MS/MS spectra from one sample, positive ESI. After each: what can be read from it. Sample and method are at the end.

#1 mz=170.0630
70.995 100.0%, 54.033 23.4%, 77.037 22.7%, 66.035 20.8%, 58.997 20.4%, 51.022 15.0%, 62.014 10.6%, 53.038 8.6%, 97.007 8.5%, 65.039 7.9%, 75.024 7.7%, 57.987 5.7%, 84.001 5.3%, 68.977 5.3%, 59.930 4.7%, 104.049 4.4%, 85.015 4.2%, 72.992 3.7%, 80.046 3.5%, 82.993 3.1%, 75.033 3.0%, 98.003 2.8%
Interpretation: C8H12NOS+; most likely C8H11NOS as [M+H]+. No structure assigned. RT = 0.7 min.
Annotated peaks: 51.022: C4H3+ | 53.038: C4H5+ | 54.033: C3H4N+ | 65.039: C5H5+ | 66.035: C4H4N+ | 70.995: C3H3S+ loss of C5H9NO | 77.037: C6H5+ loss of C2H7NOS | 104.049: C7H6N+ loss of CH6OS

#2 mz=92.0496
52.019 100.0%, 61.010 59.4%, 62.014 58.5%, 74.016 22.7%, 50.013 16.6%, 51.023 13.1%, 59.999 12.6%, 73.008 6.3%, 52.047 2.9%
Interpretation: C6H6N+; most likely C6H5N as [M+H]+. No structure assigned. RT = 1.2 min.
Annotated peaks: 51.023: C4H3+ loss of C2H3N | 52.019: C3H2N+ loss of C3H4

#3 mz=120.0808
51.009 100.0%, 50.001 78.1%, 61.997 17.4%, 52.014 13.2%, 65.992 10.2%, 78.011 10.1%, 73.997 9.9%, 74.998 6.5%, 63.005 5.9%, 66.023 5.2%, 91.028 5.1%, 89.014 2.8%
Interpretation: Composition C8H10N+; not identified further. RT = 1.3 min.
Annotated peaks: 50.001: C3N+ loss of C5H10

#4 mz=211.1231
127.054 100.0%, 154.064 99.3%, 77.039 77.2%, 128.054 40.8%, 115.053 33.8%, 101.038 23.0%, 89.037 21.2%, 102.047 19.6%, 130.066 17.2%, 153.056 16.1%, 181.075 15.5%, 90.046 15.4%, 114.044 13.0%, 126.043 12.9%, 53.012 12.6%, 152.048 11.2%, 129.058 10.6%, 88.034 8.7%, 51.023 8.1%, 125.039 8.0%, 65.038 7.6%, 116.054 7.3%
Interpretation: C14H15N2+; most likely C14H14N2 as [M+H]+. No structure assigned. RT = 1.3 min.
Candidates for C14H14N2 [M+H]+, with the chance of each: 1-propyl-9H-pyrido[3,4-b]indole, CCCc1nccc2c1[nH]c1ccccc12, p=41% | not listed, p=59%
Annotated peaks: 51.023: C4H3+ | 53.012: C2HN2+ | 65.038: C5H5+ | 77.039: C6H5+ | 89.037: C7H5+ | 101.038: C8H5+ | 115.053: C9H7+ loss of C5H8N2 | 127.054: C10H7+ loss of C4H8N2 | 130.066: C9H8N+ loss of C5H7N | 152.048: C11H6N+ loss of C3H9N | 154.064: C11H8N+ loss of C3H7N | 181.075: C12H9N2+ loss of C2H6

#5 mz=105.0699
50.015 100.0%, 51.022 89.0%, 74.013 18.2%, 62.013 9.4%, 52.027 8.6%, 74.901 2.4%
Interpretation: Composition C8H9+; not identified further. RT = 1.4 min.
Annotated peaks: 51.022: C4H3+ loss of C4H6

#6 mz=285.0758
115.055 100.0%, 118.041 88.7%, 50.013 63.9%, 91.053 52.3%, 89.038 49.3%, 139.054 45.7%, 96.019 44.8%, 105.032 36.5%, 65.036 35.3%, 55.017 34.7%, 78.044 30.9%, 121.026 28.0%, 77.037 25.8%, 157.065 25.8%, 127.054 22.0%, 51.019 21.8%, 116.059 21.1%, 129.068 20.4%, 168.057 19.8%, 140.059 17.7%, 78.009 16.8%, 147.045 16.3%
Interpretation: C16H13O5+; most likely C16H12O5 as [M+H]+. No structure assigned. RT = 1.5 min.
Candidates for C16H12O5 [M+H]+, with the chance of each: Glycitein, COc1cc2c(=O)c(-c3ccc(O)cc3)coc2cc1O, p=27% | not listed, p=73%
Annotated peaks: 55.017: C3H3O+ | 77.037: C6H5+ | 89.038: C7H5+ | 91.053: C7H7+ | 105.032: C7H5O+ | 115.055: C9H7+ | 127.054: C10H7+ | 129.068: C10H9+ | 139.054: C11H7+ | 147.045: C9H7O2+ | 157.065: C11H9O+

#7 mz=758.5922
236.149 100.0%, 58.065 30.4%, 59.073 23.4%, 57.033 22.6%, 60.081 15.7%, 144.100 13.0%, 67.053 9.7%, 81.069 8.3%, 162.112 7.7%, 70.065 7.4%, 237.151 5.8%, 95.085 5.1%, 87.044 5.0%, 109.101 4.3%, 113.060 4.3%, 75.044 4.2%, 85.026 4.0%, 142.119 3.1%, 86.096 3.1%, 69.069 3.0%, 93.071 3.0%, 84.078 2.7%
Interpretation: Lipid: DGTS 36:5 (C46H79NO7, [M+H]+). RT = 1.6 min.
Annotated peaks: 57.033: C3H5O+ | 58.065: C3H8N+ | 67.053: C5H7+ | 70.065: C4H8N+ | 75.044: C3H7O2+ | 81.069: C6H9+ | 87.044: C4H7O2+ | 95.085: C7H11+ | 109.101: C8H13+ | 113.060: C6H9O2+ | 144.100: C7H14NO2+ | 162.112: C7H16NO3+ | 236.149: C10H22NO5+

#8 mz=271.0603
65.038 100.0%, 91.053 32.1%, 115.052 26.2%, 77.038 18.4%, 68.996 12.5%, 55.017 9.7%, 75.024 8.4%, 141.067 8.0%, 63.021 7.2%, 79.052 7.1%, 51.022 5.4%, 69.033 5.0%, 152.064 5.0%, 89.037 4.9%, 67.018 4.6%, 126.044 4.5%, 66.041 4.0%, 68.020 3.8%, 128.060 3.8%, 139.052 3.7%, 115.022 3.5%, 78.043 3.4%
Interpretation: Composition C15H11O5+; not identified further. RT = 1.6 min.
Annotated peaks: 51.022: C4H3+ | 55.017: C3H3O+ | 63.021: C5H3+ | 65.038: C5H5+ | 67.018: C4H3O+ | 68.996: C3HO2+ | 69.033: C4H5O+ | 77.038: C6H5+ | 89.037: C7H5+ | 91.053: C7H7+ | 115.052: C9H7+

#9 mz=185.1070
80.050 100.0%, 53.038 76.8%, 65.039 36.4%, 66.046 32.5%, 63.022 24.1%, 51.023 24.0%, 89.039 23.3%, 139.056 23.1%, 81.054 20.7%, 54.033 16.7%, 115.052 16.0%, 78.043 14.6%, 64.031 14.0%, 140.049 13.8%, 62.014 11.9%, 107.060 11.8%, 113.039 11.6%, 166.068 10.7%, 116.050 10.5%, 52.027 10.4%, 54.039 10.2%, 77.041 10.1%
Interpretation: C12H13N2+; most likely C12H12N2 as [M+H]+. No structure assigned. RT = 1.8 min.
Annotated peaks: 51.023: C4H3+ | 53.038: C4H5+ | 54.033: C3H4N+ | 63.022: C5H3+ | 65.039: C5H5+ | 80.050: C5H6N+ | 89.039: C7H5+ loss of C5H8N2 | 107.060: C6H7N2+ loss of C6H6 | 113.039: C9H5+ loss of C3H8N2 | 116.050: C8H6N+ loss of C4H7N | 140.049: C10H6N+ loss of C2H7N

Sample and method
Source: Antarctic bacteria
Instrument: Agilent QTOF
Medium: IMA
Treatment: lipopolysaccharide (LPS)
Title: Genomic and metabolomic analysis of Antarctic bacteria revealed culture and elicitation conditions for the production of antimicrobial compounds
Keywords: Metabolome, Antarctic, Bacteria
MassIVE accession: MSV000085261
